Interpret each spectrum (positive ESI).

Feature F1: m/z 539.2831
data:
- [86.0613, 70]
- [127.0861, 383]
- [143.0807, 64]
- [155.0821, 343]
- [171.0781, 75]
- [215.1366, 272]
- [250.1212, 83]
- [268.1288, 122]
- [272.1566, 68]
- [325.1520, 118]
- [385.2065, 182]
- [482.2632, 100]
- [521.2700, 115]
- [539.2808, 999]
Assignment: Ion C24H39N6O8+, likely [M+H]+ of C24H38N6O8; structure open. Class: Polypeptides. Eluted at 78 s.
Chance of each structure for C24H38N6O8 [M+H]+: CC(C)C(NC(=O)C1CCCN1C(=O)CNC(=O)C1CC(O)CN1C(=O)C1CCCN1C(=O)CN)C(=O)O (in silico) (0.21); something else (0.79)
Peak assignments: m/z 539.2808 C24H39N6O8+ precursor; m/z 521.2700 C24H37N6O7+ loss of H2O; m/z 482.2632 C22H36N5O7+ loss of C2H3NO; m/z 385.2065 C17H29N4O6+; m/z 272.1566 C7H22N5O6+; m/z 268.1288 C12H18N3O4+; m/z 250.1212 C17H16NO+; m/z 171.0781 C10H9N3+•; m/z 155.0821 C7H11N2O2+; m/z 143.0807 C6H11N2O2+; m/z 127.0861 C6H11N2O+

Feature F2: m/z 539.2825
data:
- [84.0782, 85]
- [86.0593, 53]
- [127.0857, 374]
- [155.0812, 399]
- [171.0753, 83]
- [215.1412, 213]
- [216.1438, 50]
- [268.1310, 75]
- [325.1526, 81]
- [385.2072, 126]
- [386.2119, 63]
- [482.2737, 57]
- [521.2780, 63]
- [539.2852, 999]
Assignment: Ion C24H39N6O8+, likely [M+H]+ of C24H38N6O8; structure open. Class: Polypeptides. Eluted at 77 s.
Chance of each structure for C24H38N6O8 [M+H]+: CC(C)C(NC(=O)C1CCCN1C(=O)CNC(=O)C1CC(O)CN1C(=O)C1CCCN1C(=O)CN)C(=O)O (in silico) (0.20); something else (0.80)
Peak assignments: m/z 539.2852 C24H39N6O8+ precursor; m/z 482.2737 C23H38N4O7+•; m/z 385.2072 C17H29N4O6+; m/z 325.1526 C16H23NO6+•; m/z 171.0753 C7H11N2O3+; m/z 155.0812 C7H11N2O2+; m/z 127.0857 C6H11N2O+; m/z 86.0593 C4H8NO+

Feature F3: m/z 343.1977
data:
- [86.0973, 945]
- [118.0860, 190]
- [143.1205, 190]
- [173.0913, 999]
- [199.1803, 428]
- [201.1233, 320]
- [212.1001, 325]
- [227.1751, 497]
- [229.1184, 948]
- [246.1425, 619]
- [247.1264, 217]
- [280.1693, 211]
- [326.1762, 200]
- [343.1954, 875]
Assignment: Ion C15H27N4O5+, likely [M+H]+ of C15H26N4O5; structure open. Eluted at 77 s.
Peak assignments: m/z 343.1954 C15H27N4O5+ precursor; m/z 247.1264 C10H19N2O5+ loss of C5H8N2; m/z 246.1425 C10H20N3O4+ loss of C5H7NO; m/z 229.1184 C10H17N2O4+; m/z 227.1751 C12H23N2O2+; m/z 201.1233 C9H17N2O3+; m/z 199.1803 C11H23N2O+; m/z 173.0913 C7H13N2O3+; m/z 118.0860 C5H12NO2+; m/z 86.0973 C5H12N+

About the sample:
Source given for the study: Homo sapiens
Mass spectrometer: maXis
Preparation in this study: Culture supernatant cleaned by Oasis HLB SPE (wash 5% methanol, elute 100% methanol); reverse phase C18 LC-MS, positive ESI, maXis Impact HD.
Setting: aerobic
Strain: Aggregatibacter aphrophilus F0387
Method: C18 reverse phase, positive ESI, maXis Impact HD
Extract: SPE, 100% methanol elution
Medium: brain heart infusion broth
Material: culture supernatant
Dataset: HMP cultures full set
Tags: bacteria, cultures, gut
